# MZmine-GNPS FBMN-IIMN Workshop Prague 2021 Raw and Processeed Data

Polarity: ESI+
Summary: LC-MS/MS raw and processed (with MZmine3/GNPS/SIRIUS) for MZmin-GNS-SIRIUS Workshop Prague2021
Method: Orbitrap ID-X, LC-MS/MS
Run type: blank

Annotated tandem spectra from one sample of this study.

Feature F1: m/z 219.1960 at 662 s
55.054 : 47 "C4H7+"
57.070 : 100 "C4H9+"
59.049 : 2
73.065 : 1
83.085 : 5 "C6H11+"
89.059 : 29
What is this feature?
Ion C12H27O3+, likely [M+H]+ of C12H26O3; structure open. Class: Organooxygen compounds.
Chance of each structure for C12H26O3 [M+H]+: 1-[2-(2-butoxyethoxy)ethoxy]butane, CCCCOCCOCCOCCCC: 0.16; 2-(2-octoxyethoxy)ethanol, CCCCCCCCOCCOCCO: 0.03; something else: 0.81

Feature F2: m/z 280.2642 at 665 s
57.070 : 35 "C4H9+"
67.054 : 68 "C5H7+"
69.069 : 69 "C5H9+"
81.069 : 94 "C6H9+"
83.085 : 32 "C6H11+"
91.054 : 22 "C7H7+"
93.070 : 25 "C7H9+"
95.085 : 100 "C7H11+"
97.101 : 21 "C7H13+"
109.101 : 42 "C8H13+"
Identity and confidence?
Composition C18H34NO+; not identified further. Class: Fatty Acyls.

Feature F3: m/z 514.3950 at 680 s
71.086 : 25 "C5H11+"
73.065 : 6 "C4H9O+"
85.101 : 16 "C6H13+"
87.044 : 6 "C4H7O2+"
89.060 : 100 "C4H9O2+"
122.063 : 6
133.086 : 31 "C6H13O3+"
189.828 : 5
359.314 : 5
394.208 : 5
Identity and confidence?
Ion C25H56NO9+, likely [M+NH4]+ of C25H52O9; structure open. Class: Organooxygen compounds.
Chance of each structure for C25H52O9 [M+NH4]+: CCCCCCCCCOCCOCCOCCOCCOCCOCCOCCOCCO: 0.46; CC(C)CCCCCCOCCOCCOCCOCCOCCOCCOCCOCCO (in silico): 0.03; something else: 0.51

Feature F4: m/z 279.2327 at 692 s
57.070 : 46 "C4H9+"
67.054 : 39 "C5H7+"
79.054 : 24 "C6H7+"
81.070 : 63 "C6H9+"
93.070 : 26 "C7H9+"
95.049 : 100 "C6H7O+"
95.085 : 58 "C7H11+"
109.064 : 29 "C7H9O+"
149.023 : 50
219.057 : 84
What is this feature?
Composition C18H31O2+; not identified further.

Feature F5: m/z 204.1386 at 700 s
55.054 : 1
57.070 : 2
107.073 : 1
120.080 : 3 "C8H10N+"
121.956 : 1
148.075 : 2 "C9H10NO+"
174.091 : 6 "C11H12NO+"
188.107 : 18 "C12H14NO+"
189.115 : 44 "C12H15NO+•"
204.138 : 100 "precursor"
Best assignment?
Ion C13H18NO+, likely [M+H]+ of C13H17NO; structure open.

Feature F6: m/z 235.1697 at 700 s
57.070 : 100 "C4H9+"
95.049 : 1
123.044 : 6 "C7H7O2+"
163.076 : 1
179.107 : 31 "C11H15O2+"
235.170 : 10 "precursor"
What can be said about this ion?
Composition C15H23O2+; not identified further.

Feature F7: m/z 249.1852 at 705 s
57.070 : 100 "C4H9+"
84.959 : 2
95.085 : 2
118.077 : 7
137.059 : 31 "C8H9O2+"
150.067 : 3
161.096 : 3
175.112 : 3
193.122 : 45 "C12H17O2+"
249.185 : 4 "precursor"
Best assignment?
Composition C16H25O2+; not identified further.

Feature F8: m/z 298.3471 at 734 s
57.070 : 20 "C4H9+"
67.054 : 3
71.085 : 5 "C5H11+"
72.081 : 4 "C4H10N+"
74.096 : 56 "C4H12N+"
81.070 : 3
85.101 : 4 "C6H13+"
95.048 : 3
95.085 : 4
298.347 : 100 "precursor"
Which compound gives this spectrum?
Level 3: related to the [M]+ ion of cetrimonium, CCCCCCCCCCCCCCCC[N+](C)(C)C, with +CH2 (+14.0157 Da). That gives C20H44N+. Suggests one more CH2 (methylated form or homolog). Treat the relationship as a lead only.

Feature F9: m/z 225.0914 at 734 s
68.997 : 11 "C3HO2+"
95.049 : 11 "C6H7O+"
105.033 : 100 "C7H5O+"
114.948 : 6
115.948 : 11
133.959 : 5
138.964 : 7
155.974 : 5
156.975 : 15
178.957 : 5
What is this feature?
Ion C15H13O2+, likely [M+H]+ of C15H12O2; structure open.
Chance of each structure for C15H12O2 [M+H]+: Dibenzoylmethane, O=C(CC(=O)c1ccccc1)c1ccccc1: 0.35; 4-Hydroxychalcone, O=C(C=Cc1ccc(O)cc1)c1ccccc1: 0.07; phenyl-(3-phenyloxiran-2-yl)methanone, O=C(c1ccccc1)C1OC1c1ccccc1: 0.04; something else: 0.54

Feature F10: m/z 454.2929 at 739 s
69.069 : 7 "C5H9+"
71.085 : 9 "C5H11+"
83.085 : 8 "C6H11+"
89.059 : 19 "C4H9O2+"
95.085 : 9 "C7H11+"
109.101 : 6 "C8H13+"
133.086 : 11 "C6H13O3+"
155.010 : 11 "C3H8O5P+"
282.279 : 16 "C18H36NO+"
313.274 : 100 "C19H37O3+"
Which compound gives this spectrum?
LPE 16:0, C21H44NO7P, [M+H]+; lysophosphatidylethanolamine by its class-specific fragments.

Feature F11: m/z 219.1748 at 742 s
55.054 : 6 "C4H7+"
57.070 : 100 "C4H9+"
119.085 : 8 "C9H11+"
135.080 : 5 "C9H11O+"
161.096 : 9 "C11H13O+"
161.132 : 5 "C12H17+"
163.111 : 6 "C11H15O+"
177.127 : 20 "C12H17O+"
203.143 : 7 "C14H19O+"
219.174 : 11 "precursor"
What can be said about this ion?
Composition C15H23O+; not identified further.
Chance of each structure for C15H22O [M+H]+: C=C1C=C(C(C)(C)C)C(=O)C(C(C)(C)C)=C1: 0.17; 3,5-Di-tert-butylbenzaldehyde, CC(C)(C)c1cc(C=O)cc(C(C)(C)C)c1: 0.05; something else: 0.78

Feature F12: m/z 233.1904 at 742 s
57.070 : 100 "C4H9+"
117.070 : 6 "C9H9+"
173.134 : 19
233.191 : 15 "precursor"
Annotation?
Composition C16H25O+; not identified further.
